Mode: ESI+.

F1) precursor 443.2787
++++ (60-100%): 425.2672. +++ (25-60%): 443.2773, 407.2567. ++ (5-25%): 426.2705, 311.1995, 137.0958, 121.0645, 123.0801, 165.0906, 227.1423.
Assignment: The ion is C27H39O5+. RT = 4.1 min.
Peak formulas, by exact mass: 443.2773 = C27H39O5+ (precursor); 425.2672 = C27H37O4+ (loss of H2O); 407.2567 = C27H35O3+ (loss of 2 H2O); 311.1995 = C21H27O2+ (loss of C6H12O3); 227.1423 = C16H19O+; 165.0906 = C10H13O2+; 137.0958 = C9H13O+; 123.0801 = C8H11O+; 121.0645 = C8H9O+

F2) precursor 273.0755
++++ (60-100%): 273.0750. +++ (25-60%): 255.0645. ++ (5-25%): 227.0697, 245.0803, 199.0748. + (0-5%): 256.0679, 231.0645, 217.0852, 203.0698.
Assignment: The ion is C15H13O5+. RT = 4.2 min.
Peak formulas, by exact mass: 273.0750 = C15H13O5+ (precursor); 255.0645 = C15H11O4+ (loss of H2O); 245.0803 = C14H13O4+ (loss of CO); 231.0645 = C13H11O4+ (loss of C2H2O); 227.0697 = C14H11O3+ (loss of CH2O2); 217.0852 = C13H13O3+ (loss of C2O2); 203.0698 = C12H11O3+ (loss of C3H2O2); 199.0748 = C13H11O2+ (loss of C2H2O3)

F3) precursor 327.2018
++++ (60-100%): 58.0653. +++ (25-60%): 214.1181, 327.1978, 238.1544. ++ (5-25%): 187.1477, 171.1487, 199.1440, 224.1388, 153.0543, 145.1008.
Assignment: C15H27N4O4+; most likely C15H26N4O4 as [M+H]+. No structure assigned. RT = 4.2 min.
Peak formulas, by exact mass: 238.1544 = C12H20N3O2+ (loss of C3H7NO2); 224.1388 = C11H18N3O2+ (loss of C4H9NO2); 214.1181 = C9H16N3O3+ (loss of C6H11NO); 199.1440 = C10H19N2O2+ (loss of C5H8N2O2); 171.1487 = C9H19N2O+ (loss of C6H8N2O3); 153.0543 = C8H9O3+ (loss of C7H18N4O); 145.1008 = C11H13+ (loss of C4H14N4O4); 58.0653 = C3H8N+

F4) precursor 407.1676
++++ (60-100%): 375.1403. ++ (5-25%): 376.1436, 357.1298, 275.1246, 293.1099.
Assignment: C19H28NaO8+; most likely C19H28O8 as [M+Na]+. No structure assigned. RT = 4.2 min.
Peak formulas, by exact mass: 375.1403 = C18H24NaO7+ (loss of CH4O); 275.1246 = C14H20NaO4+ (loss of C5H8O4)

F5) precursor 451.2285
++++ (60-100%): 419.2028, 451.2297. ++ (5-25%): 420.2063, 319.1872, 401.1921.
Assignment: C22H36NaO8+; most likely C22H36O8 as [M+Na]+. No structure assigned. RT = 4.2 min.
Peak formulas, by exact mass: 451.2297 = C22H36NaO8+ (precursor); 419.2028 = C21H32NaO7+ (loss of CH4O); 319.1872 = C17H28NaO4+ (loss of C5H8O4)

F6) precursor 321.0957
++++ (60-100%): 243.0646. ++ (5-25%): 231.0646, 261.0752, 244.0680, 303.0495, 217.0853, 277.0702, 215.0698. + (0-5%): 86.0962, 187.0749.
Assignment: C16H17O7+; most likely C16H16O7 as [M+H]+. No structure assigned. RT = 4.2 min.
Peak formulas, by exact mass: 277.0702 = C14H13O6+ (loss of C2H4O); 261.0752 = C14H13O5+ (loss of C2H4O2); 243.0646 = C14H11O4+ (loss of C2H6O3); 231.0646 = C13H11O4+ (loss of C3H6O3); 217.0853 = C13H13O3+ (loss of C3H4O4); 215.0698 = C13H11O3+ (loss of C3H6O4); 187.0749 = C12H11O2+ (loss of C4H6O5)

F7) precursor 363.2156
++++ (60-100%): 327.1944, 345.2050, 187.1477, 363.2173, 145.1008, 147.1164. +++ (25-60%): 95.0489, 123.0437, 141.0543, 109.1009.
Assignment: The ion is C21H31O5+. RT = 4.2 min.
Peak formulas, by exact mass: 363.2173 = C21H31O5+ (precursor); 345.2050 = C21H29O4+ (loss of H2O); 327.1944 = C21H27O3+ (loss of 2 H2O); 187.1477 = C14H19+ (loss of C7H12O5); 147.1164 = C11H15+; 145.1008 = C11H13+; 141.0543 = C7H9O3+; 123.0437 = C7H7O2+; 109.1009 = C8H13+; 95.0489 = C6H7O+

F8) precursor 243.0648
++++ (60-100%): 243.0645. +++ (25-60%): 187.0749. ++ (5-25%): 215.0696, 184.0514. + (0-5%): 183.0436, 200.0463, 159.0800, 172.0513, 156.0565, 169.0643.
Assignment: The ion is C14H11O4+. RT = 4.3 min.
Peak formulas, by exact mass: 243.0645 = C14H11O4+ (precursor); 215.0696 = C13H11O3+ (loss of CO); 200.0463 = C12H8O3+•; 187.0749 = C12H11O2+ (loss of C2O2); 184.0514 = C12H8O2+•; 183.0436 = C12H7O2+ (loss of C2H4O2); 169.0643 = C12H9O+ (loss of C2H2O3); 159.0800 = C11H11O+ (loss of C3O3)

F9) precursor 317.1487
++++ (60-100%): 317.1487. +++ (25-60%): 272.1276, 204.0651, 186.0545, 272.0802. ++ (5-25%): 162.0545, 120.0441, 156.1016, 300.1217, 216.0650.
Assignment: C17H21N2O4+; most likely C17H20N2O4 as [M+H]+. No structure assigned. RT = 4.3 min.
Peak formulas, by exact mass: 317.1487 = C17H21N2O4+ (precursor); 300.1217 = C17H18NO4+ (loss of NH3); 272.1276 = C16H18NO3+ (loss of CH3NO); 216.0650 = C12H10NO3+ (loss of C5H11NO); 204.0651 = C11H10NO3+ (loss of C6H11NO); 186.0545 = C11H8NO2+ (loss of C6H13NO2); 162.0545 = C9H8NO2+ (loss of C8H13NO2); 156.1016 = C8H14NO2+ (loss of C9H7NO2); 120.0441 = C7H6NO+ (loss of C10H15NO3)

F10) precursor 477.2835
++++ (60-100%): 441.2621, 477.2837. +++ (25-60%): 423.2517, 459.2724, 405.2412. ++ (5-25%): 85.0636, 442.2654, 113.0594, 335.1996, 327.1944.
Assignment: The ion is C27H41O7+. RT = 4.3 min.
Peak formulas, by exact mass: 477.2837 = C27H41O7+ (precursor); 459.2724 = C27H39O6+ (loss of H2O); 441.2621 = C27H37O5+ (loss of 2 H2O); 423.2517 = C27H35O4+ (loss of 3 H2O); 405.2412 = C27H33O3+ (loss of H8O4); 327.1944 = C21H27O3+ (loss of C6H14O4); 113.0594 = C6H9O2+

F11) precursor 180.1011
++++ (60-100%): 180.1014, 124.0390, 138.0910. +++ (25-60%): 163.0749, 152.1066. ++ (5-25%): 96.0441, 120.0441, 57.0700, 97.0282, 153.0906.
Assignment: Ion formula probably C10H14NO2+. RT = 4.3 min.
Peak formulas, by exact mass: 180.1014 = C10H14NO2+ (precursor); 163.0749 = C10H11O2+ (loss of NH3); 153.0906 = C9H13O2+ (loss of HCN); 152.1066 = C9H14NO+ (loss of CO); 138.0910 = C8H12NO+ (loss of C2H2O); 124.0390 = C6H6NO2+ (loss of C4H8); 120.0441 = C7H6NO+ (loss of C3H8O); 97.0282 = C5H5O2+ (loss of C5H9N); 96.0441 = C5H6NO+ (loss of C5H8O); 57.0700 = C4H9+ (loss of C6H5NO2)

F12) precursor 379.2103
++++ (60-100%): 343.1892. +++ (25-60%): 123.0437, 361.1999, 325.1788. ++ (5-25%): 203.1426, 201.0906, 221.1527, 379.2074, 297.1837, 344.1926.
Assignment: The ion is C21H31O6+. RT = 4.3 min.
Peak formulas, by exact mass: 379.2074 = C21H31O6+ (precursor); 361.1999 = C21H29O5+ (loss of H2O); 343.1892 = C21H27O4+ (loss of 2 H2O); 325.1788 = C21H25O3+ (loss of 3 H2O); 297.1837 = C20H25O2+ (loss of CH6O4); 221.1527 = C14H21O2+ (loss of C7H10O4); 203.1426 = C14H19O+ (loss of C7H12O5); 201.0906 = C13H13O2+ (loss of C8H18O4); 123.0437 = C7H7O2+

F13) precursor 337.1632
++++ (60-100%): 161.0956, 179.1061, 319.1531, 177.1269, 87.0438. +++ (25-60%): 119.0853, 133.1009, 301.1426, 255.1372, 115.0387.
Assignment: C18H25O6+; most likely C18H24O6 as [M+H]+. No structure assigned. RT = 4.3 min.
Peak formulas, by exact mass: 319.1531 = C18H23O5+ (loss of H2O); 301.1426 = C18H21O4+ (loss of 2 H2O); 255.1372 = C17H19O2+ (loss of CH6O4); 179.1061 = C11H15O2+ (loss of C7H10O4); 177.1269 = C12H17O+ (loss of C6H8O5); 161.0956 = C11H13O+ (loss of C7H12O5); 133.1009 = C10H13+; 119.0853 = C9H11+; 115.0387 = C5H7O3+; 87.0438 = C4H7O2+
Structure candidates for C18H24O6 [M+H]+, most likely first: Dihydrotetrodecamycin, CC1OC(=O)C2=C1OC1C(O)C3(O)CCCCC3C(C)(C2=O)C1C, p=0.05; CC(CCC(=O)O)C1=CCC2(C)OC3=C(CC12)C(=O)C(O)CC3O (in silico), p=0.03; not listed, p=0.92

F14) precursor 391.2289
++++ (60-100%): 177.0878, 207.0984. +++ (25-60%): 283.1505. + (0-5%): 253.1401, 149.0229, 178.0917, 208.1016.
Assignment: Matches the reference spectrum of Hexa(methoxymethyl)melamine. Formula C15H30N6O6, ion [M+H]+, structure COCN(COC)c1nc(N(COC)COC)nc(N(COC)COC)n1. Belongs to Organic nitrogen compounds > Organonitrogen compounds. RT = 4.4 min.
Peak formulas, by exact mass: 207.0984 = C8H11N6O+ (loss of C7H20O5); 177.0878 = C7H9N6+

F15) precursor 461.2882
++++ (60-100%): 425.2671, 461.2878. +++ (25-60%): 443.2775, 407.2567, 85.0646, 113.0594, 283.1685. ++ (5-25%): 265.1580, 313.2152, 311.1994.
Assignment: The ion is C27H41O6+. RT = 4.4 min.
Peak formulas, by exact mass: 461.2878 = C27H41O6+ (precursor); 443.2775 = C27H39O5+ (loss of H2O); 425.2671 = C27H37O4+ (loss of 2 H2O); 407.2567 = C27H35O3+ (loss of 3 H2O); 313.2152 = C21H29O2+ (loss of C6H12O4); 311.1994 = C21H27O2+ (loss of C6H14O4); 283.1685 = C19H23O2+ (loss of C8H18O4); 113.0594 = C6H9O2+; 85.0646 = C5H9O+

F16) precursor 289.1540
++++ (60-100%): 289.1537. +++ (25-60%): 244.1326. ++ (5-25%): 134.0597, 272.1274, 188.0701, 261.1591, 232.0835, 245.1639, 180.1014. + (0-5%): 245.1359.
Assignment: C16H21N2O3+; most likely C16H20N2O3 as [M+H]+. No structure assigned. RT = 4.4 min.
Peak formulas, by exact mass: 289.1537 = C16H21N2O3+ (precursor); 272.1274 = C16H18NO3+ (loss of NH3); 261.1591 = C15H21N2O2+ (loss of CO); 245.1639 = C15H21N2O+ (loss of CO2); 244.1326 = C15H18NO2+ (loss of CH3NO); 232.0835 = C12H12N2O3+•; 188.0701 = C11H10NO2+ (loss of C5H11NO); 180.1014 = C10H14NO2+ (loss of C6H7NO); 134.0597 = C8H8NO+ (loss of C8H13NO2)

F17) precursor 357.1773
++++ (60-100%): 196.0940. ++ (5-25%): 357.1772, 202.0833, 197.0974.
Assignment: C18H26N2NaO4+; most likely C18H26N2O4 as [M+Na]+. No structure assigned. Class: Carboxylic acids and derivatives. RT = 4.4 min.
Peak formulas, by exact mass: 357.1772 = C18H26N2NaO4+ (precursor); 202.0833 = C10H13NNaO2+ (loss of C8H13NO2); 196.0940 = C8H15NNaO3+ (loss of C10H11NO)
Structure candidates for C18H26N2O4 [M+Na]+, most likely first: Simplicilliumtide H, CCC(C)C(NC(C)=O)C(=O)N(C)C(Cc1ccccc1)C(=O)O, p=0.28; CC(=O)NC(CC(C)C)C(=O)N(C)C(Cc1ccccc1)C(=O)O (in silico), p=0.10; CC(NC(=O)C(C)(C)C)C(=O)N(C)C(Cc1ccccc1)C(=O)O, p=0.06; not listed, p=0.56

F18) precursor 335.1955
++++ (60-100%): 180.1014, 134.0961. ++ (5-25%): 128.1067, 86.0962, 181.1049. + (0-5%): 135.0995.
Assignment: C18H27N2O4+; most likely C18H26N2O4 as [M+H]+. No structure assigned. Class: Carboxylic acids and derivatives. RT = 4.4 min.
Peak formulas, by exact mass: 180.1014 = C10H14NO2+ (loss of C8H13NO2); 134.0961 = C9H12N+; 128.1067 = C7H14NO+; 86.0962 = C5H12N+
Structure candidates for C18H26N2O4 [M+H]+, most likely first: Simplicilliumtide H, CCC(C)C(NC(C)=O)C(=O)N(C)C(Cc1ccccc1)C(=O)O, p=0.24; CC(=O)NC(CC(C)C)C(=O)N(C)C(Cc1ccccc1)C(=O)O (in silico), p=0.06; not listed, p=0.70

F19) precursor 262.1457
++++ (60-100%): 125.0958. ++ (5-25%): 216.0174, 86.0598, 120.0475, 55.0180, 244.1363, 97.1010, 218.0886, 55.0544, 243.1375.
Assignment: C12H24NO3S+; most likely C12H23NO3S as [M+H]+. No structure assigned. Class: Fatty Acyls. RT = 4.4 min.
Peak formulas, by exact mass: 244.1363 = C12H22NO2S+ (loss of H2O); 125.0958 = C8H13O+ (loss of C4H11NO2S); 120.0475 = C4H10NOS+ (loss of C8H14O2); 97.1010 = C7H13+ (loss of C5H11NO3S); 86.0598 = C4H8NO+ (loss of C8H16O2S); 55.0544 = C4H7+; 55.0180 = C3H3O+

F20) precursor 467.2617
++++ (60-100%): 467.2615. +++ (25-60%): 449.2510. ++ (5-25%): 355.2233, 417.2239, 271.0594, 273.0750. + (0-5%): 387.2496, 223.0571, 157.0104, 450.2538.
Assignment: C23H40NaO8+; most likely C23H40O8 as [M+Na]+. No structure assigned. RT = 4.4 min.
Peak formulas, by exact mass: 467.2615 = C23H40NaO8+ (precursor); 449.2510 = C23H38NaO7+ (loss of H2O); 387.2496 = C22H36NaO4+ (loss of CH4O4); 223.0571 = C9H12NaO5+; 157.0104 = C4H6NaO5+

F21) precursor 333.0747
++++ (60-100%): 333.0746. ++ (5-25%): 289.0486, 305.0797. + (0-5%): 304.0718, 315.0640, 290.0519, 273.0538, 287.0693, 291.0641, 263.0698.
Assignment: The ion is C20H13O5+. RT = 4.4 min.
Peak formulas, by exact mass: 333.0746 = C20H13O5+ (precursor); 315.0640 = C20H11O4+ (loss of H2O); 305.0797 = C19H13O4+ (loss of CO); 304.0718 = C19H12O4+•; 291.0641 = C18H11O4+ (loss of C2H2O); 287.0693 = C19H11O3+ (loss of CH2O2); 263.0698 = C17H11O3+ (loss of C3H2O2)

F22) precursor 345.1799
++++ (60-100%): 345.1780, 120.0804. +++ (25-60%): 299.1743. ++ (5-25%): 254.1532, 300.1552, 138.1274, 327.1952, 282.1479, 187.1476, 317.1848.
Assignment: C19H25N2O4+; most likely C19H24N2O4 as [M+H]+. No structure assigned. RT = 4.4 min.
Peak formulas, by exact mass: 345.1780 = C19H25N2O4+ (precursor); 317.1848 = C18H25N2O3+ (loss of CO); 299.1743 = C18H23N2O2+ (loss of CH2O2); 282.1479 = C18H20NO2+ (loss of CH5NO2); 254.1532 = C17H20NO+ (loss of C2H5NO3); 187.1476 = C14H19+ (loss of C5H6N2O4); 138.1274 = C9H16N+; 120.0804 = C8H10N+

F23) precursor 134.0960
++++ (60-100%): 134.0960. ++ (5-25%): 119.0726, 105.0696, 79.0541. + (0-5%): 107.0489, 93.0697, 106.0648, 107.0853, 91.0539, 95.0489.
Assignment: The ion is C9H12N+. May be an in-source fragment. May be an in-source fragment of F18. RT = 4.5 min.
Peak formulas, by exact mass: 134.0960 = C9H12N+ (precursor); 119.0726 = C8H9N+•; 107.0853 = C8H11+ (loss of HCN); 106.0648 = C7H8N+ (loss of C2H4); 105.0696 = C8H9+ (loss of CH3N); 93.0697 = C7H9+ (loss of C2H3N); 91.0539 = C7H7+ (loss of C2H5N); 79.0541 = C6H7+ (loss of C3H5N)

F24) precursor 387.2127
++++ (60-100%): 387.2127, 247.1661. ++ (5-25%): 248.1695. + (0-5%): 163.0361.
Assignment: C21H32NaO5+; most likely C21H32O5 as [M+Na]+. No structure assigned. RT = 4.5 min.
Peak formulas, by exact mass: 387.2127 = C21H32NaO5+ (precursor); 247.1661 = C14H24NaO2+ (loss of C7H8O3); 163.0361 = C7H8NaO3+
Structure candidates for C21H32O5 [M+Na]+, most likely first: Talarolutin B, CC1CC(=O)C2=C(O1)OC1(C)CCC3C(C)(C)C(O)CC(O)C3(C)C1C2, p=0.22; Tricycloalternarene 6a, CC(CCC(O)C(C)(C)O)C1=CCC2(C)OC3=C(CC12)C(=O)CCC3O, p=0.11; Tricycloalternarene E, CC(CO)CCCC(C)C1=CCC2(C)OC3=C(CC12O)C(=O)C(O)CC3, p=0.11; Tricycloalternarene 6b, CC(CCC(O)C(C)(C)O)C1=CCC2(C)OC3=C(CC12)C(=O)C(O)CC3, p=0.08; not listed, p=0.48

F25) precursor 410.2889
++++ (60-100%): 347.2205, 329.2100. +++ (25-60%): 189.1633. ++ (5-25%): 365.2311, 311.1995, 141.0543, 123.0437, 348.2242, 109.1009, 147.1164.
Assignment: C23H40NO5+; most likely C23H36O5 as [M+NH4]+. No structure assigned. Class: Prenol lipids. RT = 4.5 min.
Peak formulas, by exact mass: 365.2311 = C21H33O5+ (loss of C2H7N); 347.2205 = C21H31O4+ (loss of C2H9NO); 329.2100 = C21H29O3+ (loss of C2H11NO2); 311.1995 = C21H27O2+ (loss of C2H13NO3); 189.1633 = C14H21+; 147.1164 = C11H15+; 141.0543 = C7H9O3+; 123.0437 = C7H7O2+; 109.1009 = C8H13+

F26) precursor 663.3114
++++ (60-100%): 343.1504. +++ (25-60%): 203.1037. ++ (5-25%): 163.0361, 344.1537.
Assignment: The ion is C36H48NaO10+. RT = 4.5 min.
Peak formulas, by exact mass: 343.1504 = C18H24NaO5+; 203.1037 = C11H16NaO2+; 163.0361 = C7H8NaO3+

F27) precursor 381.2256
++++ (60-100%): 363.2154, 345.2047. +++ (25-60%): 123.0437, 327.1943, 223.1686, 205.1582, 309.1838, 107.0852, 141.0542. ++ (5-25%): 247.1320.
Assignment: The ion is C21H33O6+. RT = 4.5 min.
Peak formulas, by exact mass: 363.2154 = C21H31O5+ (loss of H2O); 345.2047 = C21H29O4+ (loss of 2 H2O); 327.1943 = C21H27O3+ (loss of 3 H2O); 309.1838 = C21H25O2+ (loss of H8O4); 247.1320 = C15H19O3+ (loss of C6H14O3); 223.1686 = C14H23O2+ (loss of C7H10O4); 205.1582 = C14H21O+ (loss of C7H12O5); 141.0542 = C7H9O3+; 123.0437 = C7H7O2+; 107.0852 = C8H11+

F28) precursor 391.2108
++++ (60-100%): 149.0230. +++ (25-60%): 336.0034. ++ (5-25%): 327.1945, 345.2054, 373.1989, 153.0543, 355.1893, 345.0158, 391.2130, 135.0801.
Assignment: C22H31O6+; most likely C22H30O6 as [M+H]+. No structure assigned. RT = 4.5 min.
Peak formulas, by exact mass: 391.2130 = C22H31O6+ (precursor); 373.1989 = C22H29O5+ (loss of H2O); 355.1893 = C22H27O4+ (loss of 2 H2O); 345.2054 = C21H29O4+ (loss of CH2O2); 327.1945 = C21H27O3+ (loss of CH2O2 + H2O); 153.0543 = C8H9O3+; 149.0230 = C8H5O3+; 135.0801 = C9H11O+

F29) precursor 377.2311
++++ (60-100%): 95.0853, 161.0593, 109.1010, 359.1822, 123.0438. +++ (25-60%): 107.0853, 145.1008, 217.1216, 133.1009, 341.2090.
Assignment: The ion is C22H33O5+. Class: Prenol lipids. RT = 4.6 min.
Peak formulas, by exact mass: 341.2090 = C22H29O3+ (loss of 2 H2O); 217.1216 = C14H17O2+ (loss of C8H16O3); 161.0593 = C10H9O2+; 145.1008 = C11H13+; 133.1009 = C10H13+; 123.0438 = C7H7O2+; 109.1010 = C8H13+; 107.0853 = C8H11+; 95.0853 = C7H11+

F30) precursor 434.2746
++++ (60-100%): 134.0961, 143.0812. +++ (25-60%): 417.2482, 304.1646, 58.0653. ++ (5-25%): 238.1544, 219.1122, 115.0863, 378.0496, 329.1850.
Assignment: C22H36N5O4+; most likely C22H32N4O4 as [M+NH4]+. No structure assigned. Class: Carboxylic acids and derivatives. RT = 4.6 min.
Peak formulas, by exact mass: 417.2482 = C22H33N4O4+ (loss of NH3); 329.1850 = C19H25N2O3+ (loss of C3H11N3O); 304.1646 = C16H22N3O3+ (loss of C6H14N2O); 238.1544 = C12H20N3O2+ (loss of C10H16N2O2); 219.1122 = C12H15N2O2+; 143.0812 = C6H11N2O2+; 134.0961 = C9H12N+; 115.0863 = C5H11N2O+; 58.0653 = C3H8N+

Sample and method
Source: Alternaria
Acquired on: Q Exactive
Sample: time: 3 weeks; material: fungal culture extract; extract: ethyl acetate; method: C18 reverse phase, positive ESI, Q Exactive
Dataset: Chemical and Genetic Fungal Diversity
